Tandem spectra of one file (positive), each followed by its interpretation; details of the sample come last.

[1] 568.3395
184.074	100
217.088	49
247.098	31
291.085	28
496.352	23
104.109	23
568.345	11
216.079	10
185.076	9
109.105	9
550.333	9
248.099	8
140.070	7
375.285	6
Lipid: LPC 22:6 (C30H50NO7P, [M+H]+). The chain is known only by its carbons and double bonds. Retention time: 378 s.
Peak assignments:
- 104.109 C5H14NO+
- 184.074 C5H15NO4P+
- 216.079 C9H15NO3P+
- 217.088 C13H13O3+
- 247.098 C14H15O4+
- 550.333 C30H49NO6P+ loss of H2O
- 568.345 precursor

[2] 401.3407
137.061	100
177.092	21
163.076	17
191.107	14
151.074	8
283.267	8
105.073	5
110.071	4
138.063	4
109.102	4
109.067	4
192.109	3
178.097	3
Composition C27H45O2+; not identified further. Likely class: Prenol lipids. Retention time: 415 s.
Chance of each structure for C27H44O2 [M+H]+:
- CC(=CCCC1(C)CCc2cc(O)cc(C)c2O1)CCCC(C)CCCC(C)C: 0.30
- other: 0.70
Peak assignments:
- 109.067 C7H9O+
- 109.102 C8H13+
- 137.061 C8H9O2+
- 163.076 C10H11O2+
- 177.092 C11H13O2+
- 191.107 C12H15O2+
- 283.267 C18H35O2+ loss of C9H10

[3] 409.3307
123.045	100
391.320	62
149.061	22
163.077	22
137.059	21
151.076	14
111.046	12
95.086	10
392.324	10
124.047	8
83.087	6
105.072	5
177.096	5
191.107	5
C25H45O4+; most likely C25H44O4 as [M+H]+. No structure assigned. Likely class: Fatty Acyls. Retention time: 416 s.
Peak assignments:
- 95.086 C7H11+
- 105.072 C8H9+
- 123.045 C7H7O2+
- 149.061 C9H9O2+
- 151.076 C9H11O2+
- 163.077 C10H11O2+
- 191.107 C12H15O2+
- 391.320 C25H43O3+ loss of H2O

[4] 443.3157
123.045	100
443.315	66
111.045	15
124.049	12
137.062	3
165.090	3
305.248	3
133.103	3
No annotation. Retention time: 432 s.

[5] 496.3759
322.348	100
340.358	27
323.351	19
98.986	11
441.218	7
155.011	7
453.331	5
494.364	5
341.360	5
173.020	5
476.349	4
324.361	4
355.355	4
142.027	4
C25H55NO6P+; most likely C25H54NO6P as [M+H]+. No structure assigned. Likely class: Glycerophospholipids. Retention time: 471 s.
Peak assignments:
- 98.986 H4O4P+
- 155.011 C3H8O5P+
- 322.348 C22H44N+ loss of C3H11O6P
- 340.358 C22H46NO+ loss of C3H9O5P

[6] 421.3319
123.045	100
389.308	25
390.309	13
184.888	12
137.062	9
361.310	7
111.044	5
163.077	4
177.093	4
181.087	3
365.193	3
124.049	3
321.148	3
C26H45O4+; most likely C26H44O4 as [M+H]+. No structure assigned. Retention time: 499 s.
Chance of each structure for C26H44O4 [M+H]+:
- COC(=O)CCCCCCCCCCCCCCCCCCc1cc(O)cc(O)c1 (in silico): 0.14
- CCCCCCCCCCCCCCCCC(Cc1cc(O)cc(O)c1)C(=O)OC (in silico): 0.04
- other: 0.82
Peak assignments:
- 111.044 C6H7O2+
- 123.045 C7H7O2+
- 137.062 C8H9O2+
- 163.077 C10H11O2+
- 177.093 C11H13O2+
- 361.310 C24H41O2+ loss of C2H4O2
- 389.308 C25H41O3+ loss of CH4O

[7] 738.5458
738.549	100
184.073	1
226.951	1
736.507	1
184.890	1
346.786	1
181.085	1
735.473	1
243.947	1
ether phosphatidylcholine; PC O-34:5; C42H76NO7P; [M+H]+. Retention time: 568 s.

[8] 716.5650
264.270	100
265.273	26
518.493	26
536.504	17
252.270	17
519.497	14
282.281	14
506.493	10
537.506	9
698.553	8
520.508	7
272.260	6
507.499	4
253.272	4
[M+H]+ of C40H77NO9. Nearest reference: HexCer 34:1;O3; the fit is partial. Sum composition; the individual chains are not resolved. Class: hexosylceramide. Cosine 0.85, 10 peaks. Retention time: 568 s.
Peak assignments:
- 252.270 C17H34N+
- 264.270 C18H34N+
- 272.260 C16H34NO2+
- 282.281 C18H36NO+
- 506.493 C33H64NO2+
- 520.508 C34H66NO2+ loss of C6H12O7
- 536.504 C34H66NO3+ loss of C6H12O6

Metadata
Source: Mus musculus
Mass spectrometer: maXis
Sample: health: healthy; extract: 50% methanol; method: C18 reverse phase, positive ESI, Bruker maXis Impact; sex: female; time: day 0; treatment: Salmonella infection; material: feces
Data set: SEED - Mouse Fecal Samples
